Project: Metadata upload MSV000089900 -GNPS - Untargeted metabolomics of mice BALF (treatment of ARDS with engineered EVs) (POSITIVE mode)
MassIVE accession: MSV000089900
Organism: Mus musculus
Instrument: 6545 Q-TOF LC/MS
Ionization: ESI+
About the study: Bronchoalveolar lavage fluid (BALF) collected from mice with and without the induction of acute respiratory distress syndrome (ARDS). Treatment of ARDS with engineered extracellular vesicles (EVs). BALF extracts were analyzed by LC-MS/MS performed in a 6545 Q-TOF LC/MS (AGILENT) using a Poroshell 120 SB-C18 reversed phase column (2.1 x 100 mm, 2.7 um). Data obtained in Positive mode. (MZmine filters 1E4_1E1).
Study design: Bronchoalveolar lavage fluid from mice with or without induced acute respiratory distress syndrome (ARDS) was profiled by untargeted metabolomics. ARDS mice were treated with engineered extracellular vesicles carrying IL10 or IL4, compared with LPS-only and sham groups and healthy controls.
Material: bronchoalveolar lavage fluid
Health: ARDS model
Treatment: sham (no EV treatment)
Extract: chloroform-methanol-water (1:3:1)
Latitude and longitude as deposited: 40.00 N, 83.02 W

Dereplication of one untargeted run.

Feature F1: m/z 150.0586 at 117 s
vs (>50%): [56.0495 [C3H6N+],61.0106 [C2H5S+],104.0531 [C4H10NS+]]
s (20-50%): [133.0327 [C5H9O2S+]]
m (5-20%): [74.0236 [C2H4NO2+],74.0597 [C3H8NO+],87.0271 [C4H7S+],102.0550 [C4H8NO2+],150.0601 [C5H12NO2S+ precursor]]
w (<5%): [85.0275,91.0529,105.0375 [C4H9OS+],110.9756]
-> Level 2: Methionine | C5H11NO2S | [M+H]+ | CSCCC(N)C(=O)O

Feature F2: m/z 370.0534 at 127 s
vs (>50%): [120.9655,158.0443]
s (20-50%): [119.0116]
m (5-20%): [97.0267 [C3H6NaO2+],234.9979 [C5H9NaO7P+],244.8685,250.0925 [C8H13N5NaO3+],272.0723,296.8088,370.0513 [C10H14N5NaO7P+ precursor]]
w (<5%): [136.0635,164.9322,174.9792,254.8467,262.8674,279.8606,352.0370]
-> adenosine 5'-monophosphate, C10H14N5O7P, [M+Na]+, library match (level 2). SMILES Nc1ncnc2c1ncn2C1OC(COP(=O)(O)O)C(O)C1O

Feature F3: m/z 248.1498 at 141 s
vs (>50%): [85.0286 [C4H5O2+],248.1502 [C11H22NO5+ precursor]]
s (20-50%): [103.0399 [C4H7O3+]]
m (5-20%): [60.0785,80.9470,145.0508]
w (<5%): [124.9904,129.0558,144.1011,218.8947]
-> C11H21NO5, seen as [M+H]+: CAR 4:0;O. Only the carbons, unsaturation and extra oxygens of the chain are known.

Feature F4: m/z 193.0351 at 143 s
vs (>50%): [111.0088 [C5H3O3+],129.0183 [C5H5O4+],139.0028]
s (20-50%): [68.9970 [C3HO2+]]
m (5-20%): [87.0084 [C3H3O3+],115.0037 [C4H3O4+],157.0126 [C6H5O5+]]
w (<5%): [55.0156,118.9373,128.9859,142.9868,147.0280]
-> [M+H]+ of Citric acid (C6H8O7); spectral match. O=C(O)CC(O)(CC(=O)O)C(=O)O

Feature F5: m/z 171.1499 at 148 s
vs (>50%): [58.0652 [C3H8N+]]
s (20-50%): [171.1489 [C9H19N2O+ precursor]]
m (5-20%): [55.0543 [C4H7+],72.0800 [C4H10N+],96.0808 [C6H10N+],153.1385 [C9H17N2+],154.1226 [C9H16NO+]]
w (<5%): [59.0496,69.0714,73.0637,73.0743,82.0652 [C5H8N+],113.1059,114.0918 [C6H12NO+],122.0956,122.9674]
-> C9H19N2O+; most likely C9H18N2O as [M+H]+. No structure assigned.
Candidates for C9H18N2O [M+H]+, with the chance of each: CC1(C)CC(=NO)CC(C)(C)N1: 0.38; none of these: 0.62

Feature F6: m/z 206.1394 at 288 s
vs (>50%): [76.0761 [C3H10NO+]]
s (20-50%): [74.0245 [C2H4NO2+],102.0558 [C4H8NO2+],170.1161,188.1286 [C9H18NO3+],206.1386 [C9H20NO4+ precursor]]
m (5-20%): [57.0692 [C4H9+],58.0633,59.0487 [C3H7O+],84.0447 [C4H6NO+],86.0607 [C4H8NO+],87.0802 [C5H11O+],101.0233,103.0731,113.0596 [C6H9O2+],120.0672,136.9335,147.9176,156.9144,156.9809,170.1329,175.9492]
-> Formula C9H19NO4, ion [M+H]+. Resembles Dexpanthenol (OCC(C)(C)C(O)C(=O)NCCCO) but not peak for peak; possibly an isomer.

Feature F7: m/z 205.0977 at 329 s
vs (>50%): [146.0603 [C9H8NO+],188.0710 [C11H10NO2+]]
s (20-50%): [144.0812 [C10H10N+]]
m (5-20%): [118.0654 [C8H8N+],132.0798,154.9755,159.0916 [C10H11N2+]]
w (<5%): [74.0240 [C2H4NO2+],84.9584,168.9879,170.0601 [C11H8NO+],172.9395]
-> Neutral formula C11H12N2O2 ([M+H]+); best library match Tryptophan, SMILES NC(Cc1c[nH]c2ccccc12)C(=O)O. Ambiguous: O=C(O)CNCc1c[nH]c2ccccc12 fits too.

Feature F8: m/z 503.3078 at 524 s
vs (>50%): [89.0600 [C4H9O2+],133.0862 [C6H13O3+]]
m (5-20%): [87.0438 [C4H7O2+],177.1119 [C8H17O4+],457.9236]
w (<5%): [117.0906 [C6H13O2+],131.0714 [C6H11O3+],175.0969 [C8H15O4+],195.1184,283.1576,405.1233,420.9627]
-> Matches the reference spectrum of undecaethylene glycol. Formula C22H46O12, ion [M+H]+, structure OCCOCCOCCOCCOCCOCCOCCOCCOCCOCCOCCO.

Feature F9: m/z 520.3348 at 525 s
vs (>50%): [89.0599 [C4H9O2+],133.0864 [C6H13O3+]]
s (20-50%): [177.1128 [C8H17O4+]]
m (5-20%): [221.1413,272.0839,371.2206,503.3050]
w (<5%): [73.0637,87.0428,283.1778,307.1162,355.0317,459.2797]
-> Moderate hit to undecaethylene glycol, OCCOCCOCCOCCOCCOCCOCCOCCOCCOCCOCCO; C22H46O12 as [M+NH4]+. The formula is firmer than the structure.

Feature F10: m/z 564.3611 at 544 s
vs (>50%): [89.0597 [C4H9O2+],133.0863 [C6H13O3+]]
s (20-50%): [177.1122 [C8H17O4+]]
m (5-20%): [122.1060,221.1396 [C10H21O5+],547.3293,564.3591 [C24H54NO13+ precursor]]
w (<5%): [90.0597,91.0527,107.0483,131.0702 [C6H11O3+],135.1025,175.0962 [C8H15O4+],256.1475,263.1135,291.9163,309.1956,492.8086,499.9388,550.0441]
-> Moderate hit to dodecaethylene glycol, C(COCCOCCO)OCCOCCOCCOCCOCCOCCOCCOCCOCCO; C24H50O13 as [M+NH4]+. The formula is firmer than the structure.

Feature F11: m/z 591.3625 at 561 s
vs (>50%): [89.0601 [C4H9O2+],133.0864 [C6H13O3+]]
m (5-20%): [81.0328,87.0437 [C4H7O2+],177.1132 [C8H17O4+]]
w (<5%): [71.0489,79.0534,90.0629,128.0724,131.0706 [C6H11O3+],175.1003,221.1402,239.1440,325.2179,331.1965,367.2286]
-> C26H54O14, [M+H]+: HO-PEG13-OH or an isomer (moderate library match). OCCOCCOCCOCCOCCOCCOCCOCCOCCOCCOCCOCCOCCO

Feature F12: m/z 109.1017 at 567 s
vs (>50%): [67.0546 [C5H7+],109.1016 [C8H13+ precursor]]
s (20-50%): [55.0541 [C4H7+],81.0702 [C6H9+]]
m (5-20%): [65.0390 [C5H5+],76.9983,107.0854]
w (<5%): [59.0068]
-> Composition C8H13+; not identified further.

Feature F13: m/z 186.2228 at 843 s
vs (>50%): [57.0701 [C4H9+],71.0854 [C5H11+],186.2215 [C12H28N+ precursor]]
s (20-50%): [85.1016 [C6H13+]]
m (5-20%): [83.9777,154.0485,158.0539]
w (<5%): [55.0548,136.9347,153.9765,154.1231]
-> Composition C12H28N+; not identified further.

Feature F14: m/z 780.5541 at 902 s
vs (>50%): [597.4849,721.4791 [C39H71NaO8P+],780.5503]
s (20-50%): [86.0972 [C5H12N+],146.9816 [C2H5NaO4P+],575.5015 [C35H68NaO4+]]
m (5-20%): [147.0996,162.0544,184.0687,465.2432,555.3047,718.3797,722.4852,757.5574,778.5472]
w (<5%): [151.1476,357.1452 [C15H27NaO6P+],361.1912 [C19H31NaO3P+],584.5905,606.4936,716.9039,756.5598]
-> C42H80NNaO8P+; most likely C42H80NO8P as [M+Na]+. No structure assigned.

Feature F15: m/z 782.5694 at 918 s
vs (>50%): [184.0736,782.5695 [C42H82NNaO8P+ precursor]]
s (20-50%): [146.9823 [C2H5NaO4P+],599.5004 [C37H68NaO4+],723.4941 [C39H73NaO8P+]]
m (5-20%): [86.0943,97.1013 [C7H13+],577.5201]
w (<5%): [98.9833,181.0255,209.0903,210.1213,278.8499,478.3261,502.3241,525.3177,537.2993,578.5131,600.5110,681.2850,687.1958,724.4947]
-> Composition C42H82NNaO8P+; not identified further. Class: Glycerophospholipids.

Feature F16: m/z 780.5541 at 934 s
vs (>50%): [146.9823 [C2H5NaO4P+],597.4854,721.4794 [C39H71NaO8P+],780.5498 [C42H80NNaO8P+ precursor]]
s (20-50%): [86.0972 [C5H12N+],575.5078]
m (5-20%): [109.1007 [C8H13+],184.0735,478.3292,481.8058,524.3161,722.4708,772.1587]
w (<5%): [104.1072,111.1165 [C8H15+],245.2274,263.2377,479.8383,500.3153 [C26H47NO6P+],502.3286,722.4928,734.7407]
-> C42H80NNaO8P+; most likely C42H80NO8P as [M+Na]+. No structure assigned.

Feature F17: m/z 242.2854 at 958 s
vs (>50%): [57.0697 [C4H9+],85.1019 [C6H13+],242.2853 [C16H36N+ precursor]]
s (20-50%): [71.0854 [C5H11+]]
m (5-20%): [55.0522,83.0839,166.9393]
w (<5%): [113.1297]
-> Composition C16H36N+; not identified further.

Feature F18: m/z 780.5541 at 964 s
vs (>50%): [146.9830 [C2H5NaO4P+],597.4879,721.4784 [C39H71NaO8P+],780.5536 [C42H80NNaO8P+ precursor]]
s (20-50%): [575.5025]
m (5-20%): [86.0979,109.0983,184.0768 [C12H10NO+],598.4965,722.4830]
w (<5%): [135.1141,151.1485 [C11H19+],465.2468,467.1127,478.3199,503.3351,524.3168,595.4783,698.4811,722.0586,745.4793,746.4667]
-> C42H80NNaO8P+; most likely C42H80NO8P as [M+Na]+. No structure assigned.

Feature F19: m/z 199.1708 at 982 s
vs (>50%): [69.0694 [C5H9+]]
s (20-50%): [55.0544 [C4H7+],111.1169 [C8H15+]]
m (5-20%): [71.0514,83.0493 [C5H7O+],83.0857 [C6H11+],84.9605]
w (<5%): [57.0676,69.0991,111.8945,120.9524,167.0228]
-> Composition C12H23O2+; not identified further.
Candidates, with the chance of each: CC(C)C(=O)OCC(C)(C)C(O)C(C)C as [M+H-H2O]+: 0.16; (1-hydroxy-2,2,4-trimethylpentan-3-yl) 2-methylpropanoate, CC(C)C(=O)OC(C(C)C)C(C)(C)CO as [M+H-H2O]+: 0.07; [(Z)-oct-5-enyl] 2-methylpropanoate, CCC=CCCCCOC(=O)C(C)C as [M+H]+: 0.04; none of these: 0.73

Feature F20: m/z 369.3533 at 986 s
vs (>50%): [147.1189,149.1337 [C11H17+],369.3521 [C27H45+ precursor]]
s (20-50%): [57.0702 [C4H9+],71.0866 [C5H11+],81.0695 [C6H9+],95.0848 [C7H11+],109.1015 [C8H13+],161.1332 [C12H17+],177.1632,205.1926,207.2093,215.1791 [C16H23+],215.1954,222.0744,229.1933]
m (5-20%): [83.0869,93.0690,137.1340,175.1488 [C13H19+],233.2267 [C17H29+],336.8477]
-> Composition C27H45+; not identified further.
